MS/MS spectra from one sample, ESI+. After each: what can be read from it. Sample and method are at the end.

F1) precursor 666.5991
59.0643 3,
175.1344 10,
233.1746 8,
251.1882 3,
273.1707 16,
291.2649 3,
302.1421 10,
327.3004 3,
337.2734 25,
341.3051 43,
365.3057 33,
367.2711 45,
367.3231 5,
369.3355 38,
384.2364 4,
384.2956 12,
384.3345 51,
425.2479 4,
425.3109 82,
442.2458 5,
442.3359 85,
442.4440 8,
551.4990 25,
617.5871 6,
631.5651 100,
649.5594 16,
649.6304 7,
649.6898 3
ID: Ion formula C41H80NO5+; adduct and structure open. Class: Glycerolipids. RT 8.5 min.
Peak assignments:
233.1746 C12H25O4+
273.1707 C14H25O5+
337.2734 C21H37O3+
341.3051 C21H41O3+
365.3057 C23H41O3+
367.2711 C21H37NO4+•
367.3231 C23H43O3+
369.3355 C23H45O3+
631.5651 C41H75O4+ loss of H2O + NH3

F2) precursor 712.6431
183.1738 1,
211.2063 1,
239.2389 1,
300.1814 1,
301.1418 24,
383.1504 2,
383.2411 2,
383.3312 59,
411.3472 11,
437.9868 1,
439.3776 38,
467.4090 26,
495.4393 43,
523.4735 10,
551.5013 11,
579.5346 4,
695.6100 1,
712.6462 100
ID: triacylglycerol; TG 40:0; C43H82O6; [M+NH4]+. Sum composition; the individual chains are not resolved. RT 9.4 min.
Peak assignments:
383.3312 C27H43O+
411.3472 C25H47O4+
439.3776 C27H51O4+
467.4090 C29H55O4+
495.4393 C31H59O4+
523.4735 C33H63O4+ loss of C10H23NO2
551.5013 C35H67O4+ loss of C8H19NO2
579.5346 C37H71O4+ loss of C6H15NO2
712.6462 C43H86NO6+ (precursor)

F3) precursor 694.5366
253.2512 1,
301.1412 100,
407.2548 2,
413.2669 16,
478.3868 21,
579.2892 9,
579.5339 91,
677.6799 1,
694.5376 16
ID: Ion C37H77NO8P+, likely [M+NH4]+ of C37H73O8P; structure open. Class: Glycerophospholipids. RT 9.7 min.
Peak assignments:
301.1412 C11H26O7P+
413.2669 C19H42O7P+
694.5376 C37H77NO8P+ (precursor)

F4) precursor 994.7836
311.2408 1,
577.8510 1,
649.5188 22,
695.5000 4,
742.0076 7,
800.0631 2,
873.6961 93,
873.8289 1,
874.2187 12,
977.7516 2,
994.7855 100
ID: [M+NH4]+ of TG 62:13, C65H100O6 (rule-based lipid annotation). Only the total of carbons and double bonds is known. RT 10.0 min.
Peak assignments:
649.5188 C43H69O4+
873.6961 C57H93O6+ loss of C8H11N
994.7855 C65H104NO6+ (precursor)

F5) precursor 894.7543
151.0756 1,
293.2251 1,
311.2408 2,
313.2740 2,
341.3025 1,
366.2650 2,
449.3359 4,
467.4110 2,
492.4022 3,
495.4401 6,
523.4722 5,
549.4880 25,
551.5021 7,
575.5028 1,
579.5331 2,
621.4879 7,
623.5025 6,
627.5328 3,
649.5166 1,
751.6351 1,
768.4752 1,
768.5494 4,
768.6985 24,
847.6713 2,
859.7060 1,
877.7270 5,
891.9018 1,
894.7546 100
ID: [M+NH4]+ of TG 54:7, C57H96O6 (rule-based lipid annotation). Sum composition; the individual chains are not resolved. RT 10.1 min.
Peak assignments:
293.2251 C22H29+
313.2740 C19H37O3+
366.2650 C21H36NO4+
467.4110 C29H55O4+
495.4401 C31H59O4+
523.4722 C33H63O4+
549.4880 C35H65O4+
551.5021 C35H67O4+
579.5331 C37H71O4+
621.4879 C41H65O4+
623.5025 C41H67O4+
627.5328 C41H71O4+
877.7270 C57H97O6+ loss of NH3
894.7546 C57H100NO6+ (precursor)

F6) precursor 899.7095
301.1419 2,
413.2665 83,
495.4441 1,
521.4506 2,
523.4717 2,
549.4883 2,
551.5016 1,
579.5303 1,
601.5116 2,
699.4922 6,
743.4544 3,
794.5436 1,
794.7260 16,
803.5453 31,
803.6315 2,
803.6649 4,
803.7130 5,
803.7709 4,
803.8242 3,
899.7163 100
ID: Best ion formula, uncertain: C57H96NaO6+. RT 10.1 min.
Peak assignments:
413.2665 C24H38NaO4+
794.7260 C55H95NaO+•
899.7163 C57H96NaO6+ (precursor)

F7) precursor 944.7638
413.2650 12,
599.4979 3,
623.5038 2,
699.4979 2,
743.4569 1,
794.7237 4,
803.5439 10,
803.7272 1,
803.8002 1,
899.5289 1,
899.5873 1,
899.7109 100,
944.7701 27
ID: Ion C61H102NO6+, likely [M+NH4]+ of C61H98O6; structure open. Class: Glycerolipids. RT 10.1 min.
Peak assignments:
899.7109 C59H95O6+ loss of C2H7N
944.7701 C61H102NO6+ (precursor)

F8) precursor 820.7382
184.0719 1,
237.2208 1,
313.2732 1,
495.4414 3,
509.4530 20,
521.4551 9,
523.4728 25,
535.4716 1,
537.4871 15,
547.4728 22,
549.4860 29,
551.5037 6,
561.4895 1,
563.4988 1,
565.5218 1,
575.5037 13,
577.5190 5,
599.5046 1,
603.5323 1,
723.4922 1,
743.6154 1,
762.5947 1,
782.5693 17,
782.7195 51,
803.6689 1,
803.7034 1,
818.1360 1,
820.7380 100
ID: [M+NH4]+ of TG 48:2, C51H94O6 (rule-based lipid annotation). RT 10.1 min.
Peak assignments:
495.4414 C31H59O4+
521.4551 C33H61O4+
523.4728 C33H63O4+
537.4871 C34H65O4+
547.4728 C35H63O4+
549.4860 C35H65O4+
551.5037 C35H67O4+
575.5037 C37H67O4+
577.5190 C37H69O4+
820.7380 C51H98NO6+ (precursor)

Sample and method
Run type: pooled QC
Method: QTOF positive mode
Data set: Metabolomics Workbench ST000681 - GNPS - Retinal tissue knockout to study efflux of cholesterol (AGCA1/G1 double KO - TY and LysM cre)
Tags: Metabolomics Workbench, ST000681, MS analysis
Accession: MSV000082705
